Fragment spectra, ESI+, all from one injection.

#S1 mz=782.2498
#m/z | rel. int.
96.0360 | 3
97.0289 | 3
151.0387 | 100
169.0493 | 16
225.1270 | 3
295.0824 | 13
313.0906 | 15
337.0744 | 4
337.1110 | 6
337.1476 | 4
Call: Ion C35H44NO19+, likely [M+NH4]+ of C35H40O19; structure open. Likely class: Tannins. Eluted at 4.5 min.
Ranked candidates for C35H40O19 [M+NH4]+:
  COc1cc(C(=O)OCC2OC(Oc3ccc(OC4OC(COC(=O)c5ccc(O)c(OC)c5)C(O)C(O)C4O)c(OC)c3)C(O)C(O)C2O)ccc1O: 0.13
  something else: 0.87
Fragment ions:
  m/z 151.0387 C8H7O3+
  m/z 169.0493 C8H9O4+
  m/z 295.0824 C14H15O7+
  m/z 313.0906 C14H17O8+

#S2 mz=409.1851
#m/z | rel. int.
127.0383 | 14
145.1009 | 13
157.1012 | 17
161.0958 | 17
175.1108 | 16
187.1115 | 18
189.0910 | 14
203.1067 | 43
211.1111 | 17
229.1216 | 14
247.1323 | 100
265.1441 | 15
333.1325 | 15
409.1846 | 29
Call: Composition C21H29O8+; not identified further. Eluted at 3.2 min.
Fragment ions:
  m/z 127.0383 C6H7O3+
  m/z 145.1009 C11H13+
  m/z 157.1012 C12H13+
  m/z 161.0958 C11H13O+
  m/z 187.1115 C13H15O+
  m/z 189.0910 C12H13O2+
  m/z 203.1067 C13H15O2+
  m/z 211.1111 C15H15O+
  m/z 229.1216 C15H17O2+
  m/z 247.1323 C15H19O3+
  m/z 265.1441 C15H21O4+
  m/z 333.1325 C18H21O6+
  m/z 409.1846 precursor

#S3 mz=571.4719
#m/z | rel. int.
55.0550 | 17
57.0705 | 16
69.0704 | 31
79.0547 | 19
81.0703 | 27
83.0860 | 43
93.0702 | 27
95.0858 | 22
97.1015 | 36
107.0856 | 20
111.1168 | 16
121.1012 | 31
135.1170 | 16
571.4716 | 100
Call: Composition C37H63O4+; not identified further. Likely class: Glycerolipids. Eluted at 7.3 min.
Fragment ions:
  m/z 55.0550 C4H7+
  m/z 57.0705 C4H9+
  m/z 69.0704 C5H9+
  m/z 79.0547 C6H7+
  m/z 81.0703 C6H9+
  m/z 83.0860 C6H11+
  m/z 93.0702 C7H9+
  m/z 95.0858 C7H11+
  m/z 97.1015 C7H13+
  m/z 107.0856 C8H11+
  m/z 111.1168 C8H15+
  m/z 121.1012 C9H13+
  m/z 135.1170 C10H15+
  m/z 571.4716 precursor

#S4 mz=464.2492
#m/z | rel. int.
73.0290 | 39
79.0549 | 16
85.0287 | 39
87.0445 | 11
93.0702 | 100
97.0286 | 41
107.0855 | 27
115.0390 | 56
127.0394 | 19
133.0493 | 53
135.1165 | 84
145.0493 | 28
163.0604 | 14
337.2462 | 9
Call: [M+NH4]+ of C21H34O10; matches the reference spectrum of CC1(C)C2CC=C(COC3OC(COC4OCC(O)(CO)C4O)C(O)C(O)C3O)C1C2. Could also be [(1S,5R)-6,6-Dimethylbicyclo[3.1.1]hept-2-en-2-yl]methyl 6-O-alpha-L-arabinopyranosyl-beta-D-glucopyranoside (CC1(C)C2CC=C(COC3OC(COC4OCC(O)C(O)C4O)C(O)C(O)C3O)C1C2). Compound class: Lipids and lipid-like molecules / Prenol lipids. Eluted at 5.1 min.
Fragment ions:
  m/z 73.0290 C3H5O2+
  m/z 79.0549 C6H7+
  m/z 85.0287 C4H5O2+
  m/z 87.0445 C4H7O2+
  m/z 93.0702 C7H9+
  m/z 97.0286 C5H5O2+
  m/z 107.0855 C8H11+
  m/z 115.0390 C5H7O3+
  m/z 127.0394 C6H7O3+
  m/z 133.0493 C5H9O4+
  m/z 135.1165 C10H15+
  m/z 145.0493 C6H9O4+
  m/z 163.0604 C6H11O5+

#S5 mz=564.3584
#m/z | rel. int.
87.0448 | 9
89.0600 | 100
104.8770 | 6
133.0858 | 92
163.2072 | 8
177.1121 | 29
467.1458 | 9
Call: [M+NH4]+ of C24H50O13: dodecaethylene glycol, OCCOCCOCCOCCOCCOCCOCCOCCOCCOCCOCCOCCO. Likely class: Organooxygen compounds. Eluted at 4.2 min.
Ranked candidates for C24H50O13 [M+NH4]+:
  dodecaethylene glycol, OCCOCCOCCOCCOCCOCCOCCOCCOCCOCCOCCOCCO: 0.96
  something else: 0.04
Fragment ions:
  m/z 87.0448 C4H7O2+
  m/z 89.0600 C4H9O2+ (piece *CCOCCO)
  m/z 133.0858 C6H13O3+ (piece *CCOCCOCCO)
  m/z 177.1121 C8H17O4+ (piece *CCOCCOCCOCCO)

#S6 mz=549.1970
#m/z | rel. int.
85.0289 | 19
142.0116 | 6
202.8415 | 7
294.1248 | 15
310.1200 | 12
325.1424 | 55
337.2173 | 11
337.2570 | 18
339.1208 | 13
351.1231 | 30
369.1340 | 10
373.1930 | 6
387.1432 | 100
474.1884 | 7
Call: Composition C27H33O12+; not identified further. Eluted at 5.3 min.
Fragment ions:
  m/z 85.0289 C4H5O2+
  m/z 294.1248 C19H18O3+•
  m/z 310.1200 C19H18O4+•
  m/z 325.1424 C20H21O4+
  m/z 337.2173 C23H29O2+
  m/z 351.1231 C21H19O5+
  m/z 369.1340 C21H21O6+
  m/z 387.1432 C21H23O7+

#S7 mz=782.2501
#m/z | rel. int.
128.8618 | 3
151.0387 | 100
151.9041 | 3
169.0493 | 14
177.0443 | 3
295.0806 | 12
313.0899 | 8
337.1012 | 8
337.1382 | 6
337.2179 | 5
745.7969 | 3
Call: Ion C35H44NO19+, likely [M+NH4]+ of C35H40O19; structure open. Likely class: Tannins. Eluted at 4.5 min.
Ranked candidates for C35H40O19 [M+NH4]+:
  COc1cc(C(=O)OCC2OC(Oc3ccc(OC4OC(COC(=O)c5ccc(O)c(OC)c5)C(O)C(O)C4O)c(OC)c3)C(O)C(O)C2O)ccc1O: 0.13
  something else: 0.87
Fragment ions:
  m/z 151.0387 C8H7O3+
  m/z 169.0493 C8H9O4+
  m/z 295.0806 C14H15O7+
  m/z 337.2179 C23H29O2+

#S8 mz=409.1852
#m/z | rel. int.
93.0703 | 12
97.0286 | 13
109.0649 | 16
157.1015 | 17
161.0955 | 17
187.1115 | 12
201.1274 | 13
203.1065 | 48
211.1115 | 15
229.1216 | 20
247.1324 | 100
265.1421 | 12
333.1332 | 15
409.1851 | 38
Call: Composition C21H29O8+; not identified further. Eluted at 3.2 min.
Fragment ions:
  m/z 93.0703 C7H9+
  m/z 97.0286 C5H5O2+
  m/z 109.0649 C7H9O+
  m/z 157.1015 C12H13+
  m/z 161.0955 C11H13O+
  m/z 187.1115 C13H15O+
  m/z 201.1274 C14H17O+
  m/z 203.1065 C13H15O2+
  m/z 211.1115 C15H15O+
  m/z 229.1216 C15H17O2+
  m/z 247.1324 C15H19O3+
  m/z 333.1332 C18H21O6+
  m/z 409.1851 precursor

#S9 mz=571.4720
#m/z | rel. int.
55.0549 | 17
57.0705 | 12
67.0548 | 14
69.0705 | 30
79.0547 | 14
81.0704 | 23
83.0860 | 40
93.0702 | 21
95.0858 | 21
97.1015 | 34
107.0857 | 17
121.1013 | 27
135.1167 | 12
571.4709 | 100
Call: Composition C37H63O4+; not identified further. Likely class: Glycerolipids. Eluted at 7.3 min.
Fragment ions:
  m/z 55.0549 C4H7+
  m/z 57.0705 C4H9+
  m/z 67.0548 C5H7+
  m/z 69.0705 C5H9+
  m/z 79.0547 C6H7+
  m/z 81.0704 C6H9+
  m/z 83.0860 C6H11+
  m/z 93.0702 C7H9+
  m/z 95.0858 C7H11+
  m/z 97.1015 C7H13+
  m/z 107.0857 C8H11+
  m/z 121.1013 C9H13+
  m/z 135.1167 C10H15+
  m/z 571.4709 precursor

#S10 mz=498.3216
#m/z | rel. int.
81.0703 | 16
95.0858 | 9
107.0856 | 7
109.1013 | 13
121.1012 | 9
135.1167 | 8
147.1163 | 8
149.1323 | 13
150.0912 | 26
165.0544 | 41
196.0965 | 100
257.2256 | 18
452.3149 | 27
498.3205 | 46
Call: Composition C30H44NO5+; not identified further. Eluted at 7.0 min.
Fragment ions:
  m/z 81.0703 C6H9+
  m/z 95.0858 C7H11+
  m/z 107.0856 C8H11+
  m/z 109.1013 C8H13+
  m/z 121.1012 C9H13+
  m/z 135.1167 C10H15+
  m/z 147.1163 C11H15+
  m/z 149.1323 C11H17+
  m/z 150.0912 C9H12NO+
  m/z 165.0544 C9H9O3+
  m/z 196.0965 C10H14NO3+
  m/z 257.2256 C19H29+
  m/z 452.3149 C29H42NO3+
  m/z 498.3205 precursor

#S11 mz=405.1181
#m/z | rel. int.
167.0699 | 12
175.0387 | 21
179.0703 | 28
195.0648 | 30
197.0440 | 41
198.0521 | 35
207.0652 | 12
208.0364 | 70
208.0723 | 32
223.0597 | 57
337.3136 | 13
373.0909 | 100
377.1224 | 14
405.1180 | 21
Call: Ion C20H21O9+, likely [M+H]+ of C20H20O9; structure open. Eluted at 6.3 min.
Fragment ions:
  m/z 167.0699 C9H11O3+
  m/z 175.0387 C10H7O3+
  m/z 179.0703 C10H11O3+
  m/z 195.0648 C10H11O4+
  m/z 197.0440 C9H9O5+
  m/z 198.0521 C9H10O5+•
  m/z 207.0652 C11H11O4+
  m/z 208.0364 C10H8O5+•
  m/z 208.0723 C11H12O4+•
  m/z 223.0597 C11H11O5+
  m/z 373.0909 C19H17O8+
  m/z 377.1224 C19H21O8+
  m/z 405.1180 precursor

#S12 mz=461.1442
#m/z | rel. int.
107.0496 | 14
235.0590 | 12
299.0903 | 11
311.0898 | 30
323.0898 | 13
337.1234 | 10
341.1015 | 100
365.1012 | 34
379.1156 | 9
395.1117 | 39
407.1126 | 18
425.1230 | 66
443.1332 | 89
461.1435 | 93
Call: Ion C23H25O10+, likely [M+H]+ of C23H24O10; structure open. Eluted at 4.6 min.
Fragment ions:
  m/z 107.0496 C7H7O+
  m/z 299.0903 C17H15O5+
  m/z 341.1015 C19H17O6+
  m/z 365.1012 C21H17O6+
  m/z 395.1117 C22H19O7+
  m/z 407.1126 C23H19O7+
  m/z 425.1230 C23H21O8+
  m/z 443.1332 C23H23O9+
  m/z 461.1435 precursor

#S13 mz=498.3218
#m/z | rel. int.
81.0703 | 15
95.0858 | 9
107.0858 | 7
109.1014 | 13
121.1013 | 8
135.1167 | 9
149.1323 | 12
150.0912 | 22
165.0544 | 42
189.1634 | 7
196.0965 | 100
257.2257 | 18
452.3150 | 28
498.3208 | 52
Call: Ion C30H44NO5+, likely [M+H]+ of C30H43NO5; structure open. Eluted at 7.0 min.
Fragment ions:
  m/z 81.0703 C6H9+
  m/z 95.0858 C7H11+
  m/z 107.0858 C8H11+
  m/z 109.1014 C8H13+
  m/z 121.1013 C9H13+
  m/z 135.1167 C10H15+
  m/z 149.1323 C11H17+
  m/z 150.0912 C9H12NO+
  m/z 165.0544 C9H9O3+
  m/z 189.1634 C14H21+
  m/z 196.0965 C10H14NO3+
  m/z 257.2257 C19H29+
  m/z 452.3150 C29H42NO3+
  m/z 498.3208 precursor

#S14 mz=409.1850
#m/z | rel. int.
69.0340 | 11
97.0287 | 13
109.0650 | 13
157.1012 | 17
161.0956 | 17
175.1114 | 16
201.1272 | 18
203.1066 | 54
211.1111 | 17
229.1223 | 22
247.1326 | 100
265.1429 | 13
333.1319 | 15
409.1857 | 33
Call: Composition C21H29O8+; not identified further. Eluted at 3.3 min.
Fragment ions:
  m/z 69.0340 C4H5O+
  m/z 97.0287 C5H5O2+
  m/z 109.0650 C7H9O+
  m/z 157.1012 C12H13+
  m/z 161.0956 C11H13O+
  m/z 175.1114 C12H15O+
  m/z 201.1272 C14H17O+
  m/z 203.1066 C13H15O2+
  m/z 211.1111 C15H15O+
  m/z 229.1223 C15H17O2+
  m/z 247.1326 C15H19O3+
  m/z 265.1429 C15H21O4+
  m/z 333.1319 C18H21O6+
  m/z 409.1857 precursor

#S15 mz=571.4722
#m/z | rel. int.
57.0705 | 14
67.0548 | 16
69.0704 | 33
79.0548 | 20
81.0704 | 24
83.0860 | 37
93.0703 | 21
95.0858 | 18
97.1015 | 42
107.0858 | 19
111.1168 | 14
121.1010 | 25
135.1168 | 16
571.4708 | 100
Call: Composition C37H63O4+; not identified further. Likely class: Glycerolipids. Eluted at 7.3 min.
Fragment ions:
  m/z 57.0705 C4H9+
  m/z 67.0548 C5H7+
  m/z 69.0704 C5H9+
  m/z 79.0548 C6H7+
  m/z 81.0704 C6H9+
  m/z 83.0860 C6H11+
  m/z 93.0703 C7H9+
  m/z 95.0858 C7H11+
  m/z 97.1015 C7H13+
  m/z 107.0858 C8H11+
  m/z 111.1168 C8H15+
  m/z 121.1010 C9H13+
  m/z 135.1168 C10H15+
  m/z 571.4708 precursor

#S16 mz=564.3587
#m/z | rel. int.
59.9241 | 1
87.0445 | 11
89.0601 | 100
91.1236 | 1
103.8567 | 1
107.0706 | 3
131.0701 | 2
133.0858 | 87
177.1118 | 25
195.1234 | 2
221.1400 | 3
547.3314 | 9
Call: C24H50O13, seen as [M+NH4]+. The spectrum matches dodecaethylene glycol, OCCOCCOCCOCCOCCOCCOCCOCCOCCOCCOCCOCCO (MSI level 2). Class: Organic oxygen compounds > Organooxygen compounds. Eluted at 4.2 min.
Fragment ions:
  m/z 87.0445 C4H7O2+
  m/z 89.0601 C4H9O2+ (piece *CCOCCO)
  m/z 131.0701 C6H11O3+
  m/z 133.0858 C6H13O3+ (piece *CCOCCOCCO)
  m/z 177.1118 C8H17O4+ (piece *CCOCCOCCOCCO)
  m/z 547.3314 C24H51O13+

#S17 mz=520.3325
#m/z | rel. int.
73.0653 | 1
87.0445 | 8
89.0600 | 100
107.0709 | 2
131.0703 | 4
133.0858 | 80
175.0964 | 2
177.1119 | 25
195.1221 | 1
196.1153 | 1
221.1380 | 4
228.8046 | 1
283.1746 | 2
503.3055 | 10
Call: Neutral formula C22H46O12 ([M+NH4]+); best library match undecaethylene glycol, SMILES OCCOCCOCCOCCOCCOCCOCCOCCOCCOCCOCCO. No standard was run, so an isomer is possible. (Organic oxygen compounds / Organooxygen compounds). Eluted at 4.1 min.
Fragment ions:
  m/z 73.0653 C4H9O+
  m/z 87.0445 C4H7O2+
  m/z 89.0600 C4H9O2+ (piece *CCOCCO)
  m/z 131.0703 C6H11O3+
  m/z 133.0858 C6H13O3+ (piece *CCOCCOCCO)
  m/z 175.0964 C8H15O4+
  m/z 177.1119 C8H17O4+ (piece *CCOCCOCCOCCO)
  m/z 221.1380 C10H21O5+ (piece *CCOCCOCCOCCOCCO)
  m/z 503.3055 C22H47O12+

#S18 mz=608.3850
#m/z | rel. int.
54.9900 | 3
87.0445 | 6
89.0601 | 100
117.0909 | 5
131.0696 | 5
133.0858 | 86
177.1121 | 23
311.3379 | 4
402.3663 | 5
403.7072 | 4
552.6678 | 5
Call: [M+NH4]+ of C26H54O14: HO-PEG13-OH, OCCOCCOCCOCCOCCOCCOCCOCCOCCOCCOCCOCCOCCO. Likely class: Organooxygen compounds. Eluted at 4.3 min.
Ranked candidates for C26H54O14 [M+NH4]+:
  HO-PEG13-OH, OCCOCCOCCOCCOCCOCCOCCOCCOCCOCCOCCOCCOCCO: 0.96
  something else: 0.04
Fragment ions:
  m/z 87.0445 C4H7O2+
  m/z 89.0601 C4H9O2+ (piece *CCOCCO)
  m/z 117.0909 C6H13O2+
  m/z 131.0696 C6H11O3+
  m/z 133.0858 C6H13O3+ (piece *CCOCCOCCO)
  m/z 177.1121 C8H17O4+ (piece *CCOCCOCCOCCO)

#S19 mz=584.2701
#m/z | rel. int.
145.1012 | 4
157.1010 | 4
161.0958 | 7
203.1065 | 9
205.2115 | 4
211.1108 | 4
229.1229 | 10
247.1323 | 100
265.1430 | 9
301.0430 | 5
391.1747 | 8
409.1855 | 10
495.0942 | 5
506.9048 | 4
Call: Ion C28H42NO12+, likely [M+NH4]+ of C28H38O12; structure open. Eluted at 4.4 min.
Fragment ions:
  m/z 145.1012 C11H13+
  m/z 157.1010 C12H13+
  m/z 161.0958 C11H13O+
  m/z 203.1065 C13H15O2+
  m/z 229.1229 C15H17O2+
  m/z 247.1323 C15H19O3+
  m/z 265.1430 C15H21O4+
  m/z 391.1747 C21H27O7+
  m/z 409.1855 C21H29O8+

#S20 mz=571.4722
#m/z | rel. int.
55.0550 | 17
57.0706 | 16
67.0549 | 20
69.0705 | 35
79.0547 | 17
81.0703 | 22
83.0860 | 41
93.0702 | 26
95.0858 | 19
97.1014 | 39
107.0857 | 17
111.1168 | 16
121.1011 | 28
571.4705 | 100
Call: Composition C37H63O4+; not identified further. Likely class: Glycerolipids. Eluted at 7.3 min.
Fragment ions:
  m/z 55.0550 C4H7+
  m/z 57.0706 C4H9+
  m/z 67.0549 C5H7+
  m/z 69.0705 C5H9+
  m/z 79.0547 C6H7+
  m/z 81.0703 C6H9+
  m/z 83.0860 C6H11+
  m/z 93.0702 C7H9+
  m/z 95.0858 C7H11+
  m/z 97.1014 C7H13+
  m/z 107.0857 C8H11+
  m/z 111.1168 C8H15+
  m/z 121.1011 C9H13+
  m/z 571.4705 precursor

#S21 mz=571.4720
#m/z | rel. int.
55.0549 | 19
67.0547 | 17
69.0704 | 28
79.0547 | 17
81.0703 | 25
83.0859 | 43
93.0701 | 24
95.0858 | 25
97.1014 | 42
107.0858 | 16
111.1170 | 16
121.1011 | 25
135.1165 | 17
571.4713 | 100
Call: Composition C37H63O4+; not identified further. Likely class: Glycerolipids. Eluted at 7.4 min.
Fragment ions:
  m/z 55.0549 C4H7+
  m/z 67.0547 C5H7+
  m/z 69.0704 C5H9+
  m/z 79.0547 C6H7+
  m/z 81.0703 C6H9+
  m/z 83.0859 C6H11+
  m/z 93.0701 C7H9+
  m/z 95.0858 C7H11+
  m/z 97.1014 C7H13+
  m/z 107.0858 C8H11+
  m/z 111.1170 C8H15+
  m/z 121.1011 C9H13+
  m/z 135.1165 C10H15+
  m/z 571.4713 precursor

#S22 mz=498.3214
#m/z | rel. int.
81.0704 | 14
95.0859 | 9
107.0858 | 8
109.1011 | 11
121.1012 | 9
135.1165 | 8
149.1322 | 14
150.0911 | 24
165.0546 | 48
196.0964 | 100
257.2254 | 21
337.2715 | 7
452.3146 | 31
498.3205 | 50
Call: Composition C30H44NO5+; not identified further. Eluted at 6.9 min.
Fragment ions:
  m/z 81.0704 C6H9+
  m/z 95.0859 C7H11+
  m/z 107.0858 C8H11+
  m/z 109.1011 C8H13+
  m/z 121.1012 C9H13+
  m/z 135.1165 C10H15+
  m/z 149.1322 C11H17+
  m/z 150.0911 C9H12NO+
  m/z 165.0546 C9H9O3+
  m/z 196.0964 C10H14NO3+
  m/z 257.2254 C19H29+
  m/z 452.3146 C29H42NO3+
  m/z 498.3205 precursor

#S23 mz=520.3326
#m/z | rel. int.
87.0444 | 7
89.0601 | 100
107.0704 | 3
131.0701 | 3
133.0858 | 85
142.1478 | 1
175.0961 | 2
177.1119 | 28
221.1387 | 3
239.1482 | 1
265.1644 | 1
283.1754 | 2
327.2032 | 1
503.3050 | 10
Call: [M+NH4]+, C22H46O12, OCCOCCOCCOCCOCCOCCOCCOCCOCCOCCOCCO, undecaethylene glycol [level 2]. Class: Organooxygen compounds. Eluted at 4.1 min.
Fragment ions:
  m/z 87.0444 C4H7O2+
  m/z 89.0601 C4H9O2+ (piece *CCOCCO)
  m/z 131.0701 C6H11O3+
  m/z 133.0858 C6H13O3+ (piece *CCOCCOCCO)
  m/z 175.0961 C8H15O4+
  m/z 177.1119 C8H17O4+ (piece *CCOCCOCCOCCO)
  m/z 221.1387 C10H21O5+ (piece *CCOCCOCCOCCOCCO)
  m/z 503.3050 C22H47O12+

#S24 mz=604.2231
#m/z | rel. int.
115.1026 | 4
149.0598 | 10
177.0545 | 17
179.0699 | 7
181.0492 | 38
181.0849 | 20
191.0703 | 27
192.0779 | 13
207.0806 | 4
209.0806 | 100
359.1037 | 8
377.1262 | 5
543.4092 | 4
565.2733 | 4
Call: Ion C26H38NO15+, likely [M+NH4]+ of C26H34O15; structure open. Eluted at 4.0 min.
Fragment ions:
  m/z 149.0598 C9H9O2+
  m/z 177.0545 C10H9O3+
  m/z 179.0699 C10H11O3+
  m/z 181.0492 C9H9O4+
  m/z 191.0703 C11H11O3+
  m/z 192.0779 C11H12O3+•
  m/z 207.0806 C15H11O+
  m/z 209.0806 C11H13O4+

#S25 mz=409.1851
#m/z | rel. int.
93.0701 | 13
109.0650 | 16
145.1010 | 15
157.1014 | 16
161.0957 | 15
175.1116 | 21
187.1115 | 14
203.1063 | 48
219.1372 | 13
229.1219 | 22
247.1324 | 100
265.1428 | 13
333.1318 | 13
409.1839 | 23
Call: Composition C21H29O8+; not identified further. Eluted at 3.3 min.
Fragment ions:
  m/z 93.0701 C7H9+
  m/z 109.0650 C7H9O+
  m/z 145.1010 C11H13+
  m/z 157.1014 C12H13+
  m/z 161.0957 C11H13O+
  m/z 175.1116 C12H15O+
  m/z 187.1115 C13H15O+
  m/z 203.1063 C13H15O2+
  m/z 219.1372 C14H19O2+
  m/z 229.1219 C15H17O2+
  m/z 247.1324 C15H19O3+
  m/z 265.1428 C15H21O4+
  m/z 333.1318 C18H21O6+
  m/z 409.1839 precursor

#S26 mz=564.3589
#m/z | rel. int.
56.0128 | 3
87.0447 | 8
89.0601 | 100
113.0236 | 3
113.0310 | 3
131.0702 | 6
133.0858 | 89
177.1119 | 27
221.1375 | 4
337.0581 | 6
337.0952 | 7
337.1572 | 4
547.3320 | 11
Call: Formula C24H50O13, ion [M+NH4]+. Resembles dodecaethylene glycol (OCCOCCOCCOCCOCCOCCOCCOCCOCCOCCOCCOCCO) but not peak for peak; possibly an isomer. Belongs to Organooxygen compounds. Eluted at 4.2 min.
Fragment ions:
  m/z 87.0447 C4H7O2+
  m/z 89.0601 C4H9O2+
  m/z 131.0702 C6H11O3+
  m/z 133.0858 C6H13O3+
  m/z 177.1119 C8H17O4+
  m/z 221.1375 C10H21O5+
  m/z 547.3320 C24H51O13+

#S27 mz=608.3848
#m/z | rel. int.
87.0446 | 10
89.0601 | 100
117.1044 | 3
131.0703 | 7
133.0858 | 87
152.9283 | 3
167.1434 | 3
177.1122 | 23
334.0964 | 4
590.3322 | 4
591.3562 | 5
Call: [M+NH4]+ of C26H54O14: HO-PEG13-OH, OCCOCCOCCOCCOCCOCCOCCOCCOCCOCCOCCOCCOCCO. Likely class: Organooxygen compounds. Eluted at 4.3 min.
Ranked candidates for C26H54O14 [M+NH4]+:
  HO-PEG13-OH, OCCOCCOCCOCCOCCOCCOCCOCCOCCOCCOCCOCCOCCO: 0.96
  something else: 0.04
Fragment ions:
  m/z 87.0446 C4H7O2+
  m/z 89.0601 C4H9O2+ (piece *CCOCCO)
  m/z 131.0703 C6H11O3+
  m/z 133.0858 C6H13O3+ (piece *CCOCCOCCO)
  m/z 177.1122 C8H17O4+ (piece *CCOCCOCCOCCO)
  m/z 591.3562 C26H55O14+

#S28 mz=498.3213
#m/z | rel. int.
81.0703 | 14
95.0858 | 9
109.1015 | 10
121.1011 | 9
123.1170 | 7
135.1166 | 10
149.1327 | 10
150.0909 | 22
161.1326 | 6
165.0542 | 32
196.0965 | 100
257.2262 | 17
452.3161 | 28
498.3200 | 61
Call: Composition C30H44NO5+; not identified further. Eluted at 7.0 min.
Fragment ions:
  m/z 81.0703 C6H9+
  m/z 95.0858 C7H11+
  m/z 109.1015 C8H13+
  m/z 121.1011 C9H13+
  m/z 123.1170 C9H15+
  m/z 135.1166 C10H15+
  m/z 149.1327 C11H17+
  m/z 150.0909 C9H12NO+
  m/z 161.1326 C12H17+
  m/z 165.0542 C9H9O3+
  m/z 196.0965 C10H14NO3+
  m/z 257.2262 C19H29+
  m/z 452.3161 C29H42NO3+
  m/z 498.3200 precursor

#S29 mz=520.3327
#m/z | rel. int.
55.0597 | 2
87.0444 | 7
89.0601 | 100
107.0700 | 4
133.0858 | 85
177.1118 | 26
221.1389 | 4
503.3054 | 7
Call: [M+NH4]+, C22H46O12, OCCOCCOCCOCCOCCOCCOCCOCCOCCOCCOCCO, undecaethylene glycol [level 2] A positional isomer or stereoisomer could give the same spectrum. Class: Organic oxygen compounds > Organooxygen compounds. Eluted at 4.1 min.
Fragment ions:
  m/z 87.0444 C4H7O2+
  m/z 89.0601 C4H9O2+ (piece *CCOCCO)
  m/z 133.0858 C6H13O3+ (piece *CCOCCOCCO)
  m/z 177.1118 C8H17O4+ (piece *CCOCCOCCOCCO)
  m/z 221.1389 C10H21O5+ (piece *CCOCCOCCOCCOCCO)
  m/z 503.3054 C22H47O12+

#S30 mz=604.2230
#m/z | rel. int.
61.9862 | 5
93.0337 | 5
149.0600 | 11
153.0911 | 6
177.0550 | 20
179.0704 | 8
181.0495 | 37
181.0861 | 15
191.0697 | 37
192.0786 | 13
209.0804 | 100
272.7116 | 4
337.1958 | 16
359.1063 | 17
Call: Ion C26H38NO15+, likely [M+NH4]+ of C26H34O15; structure open. Eluted at 3.9 min.
Fragment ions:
  m/z 93.0337 C6H5O+
  m/z 149.0600 C9H9O2+
  m/z 153.0911 C9H13O2+
  m/z 177.0550 C10H9O3+
  m/z 179.0704 C10H11O3+
  m/z 181.0495 C9H9O4+
  m/z 181.0861 C10H13O3+
  m/z 191.0697 C11H11O3+
  m/z 192.0786 C11H12O3+•
  m/z 209.0804 C11H13O4+

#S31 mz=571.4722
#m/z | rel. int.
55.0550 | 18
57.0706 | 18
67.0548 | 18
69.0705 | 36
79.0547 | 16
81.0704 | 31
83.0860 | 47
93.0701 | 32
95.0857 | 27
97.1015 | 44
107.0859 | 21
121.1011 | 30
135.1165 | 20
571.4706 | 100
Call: Composition C37H63O4+; not identified further. Likely class: Glycerolipids. Eluted at 7.3 min.
Fragment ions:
  m/z 55.0550 C4H7+
  m/z 57.0706 C4H9+
  m/z 67.0548 C5H7+
  m/z 69.0705 C5H9+
  m/z 79.0547 C6H7+
  m/z 81.0704 C6H9+
  m/z 83.0860 C6H11+
  m/z 93.0701 C7H9+
  m/z 95.0857 C7H11+
  m/z 97.1015 C7H13+
  m/z 107.0859 C8H11+
  m/z 121.1011 C9H13+
  m/z 135.1165 C10H15+
  m/z 571.4706 precursor

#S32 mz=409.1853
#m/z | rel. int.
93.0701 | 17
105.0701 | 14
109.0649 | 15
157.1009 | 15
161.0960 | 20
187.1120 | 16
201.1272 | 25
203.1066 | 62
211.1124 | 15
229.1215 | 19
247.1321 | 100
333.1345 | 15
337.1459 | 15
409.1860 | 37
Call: Composition C21H29O8+; not identified further. Eluted at 2.1 min.
Fragment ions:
  m/z 93.0701 C7H9+
  m/z 105.0701 C8H9+
  m/z 109.0649 C7H9O+
  m/z 157.1009 C12H13+
  m/z 161.0960 C11H13O+
  m/z 187.1120 C13H15O+
  m/z 201.1272 C14H17O+
  m/z 203.1066 C13H15O2+
  m/z 211.1124 C15H15O+
  m/z 229.1215 C15H17O2+
  m/z 247.1321 C15H19O3+
  m/z 333.1345 C18H21O6+
  m/z 409.1860 precursor

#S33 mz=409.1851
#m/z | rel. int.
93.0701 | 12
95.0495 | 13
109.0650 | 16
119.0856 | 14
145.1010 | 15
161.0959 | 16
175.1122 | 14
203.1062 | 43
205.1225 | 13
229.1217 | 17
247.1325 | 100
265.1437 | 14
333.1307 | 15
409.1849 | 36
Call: Composition C21H29O8+; not identified further. Eluted at 3.2 min.
Fragment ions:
  m/z 93.0701 C7H9+
  m/z 95.0495 C6H7O+
  m/z 109.0650 C7H9O+
  m/z 119.0856 C9H11+
  m/z 145.1010 C11H13+
  m/z 161.0959 C11H13O+
  m/z 175.1122 C12H15O+
  m/z 203.1062 C13H15O2+
  m/z 205.1225 C13H17O2+
  m/z 229.1217 C15H17O2+
  m/z 247.1325 C15H19O3+
  m/z 265.1437 C15H21O4+
  m/z 409.1849 precursor

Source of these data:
Species: Strelitzia
Mass spectrometer: Orbitrap Fusion
Setting: botanical garden, adult live plants
Material: stem
Dataset: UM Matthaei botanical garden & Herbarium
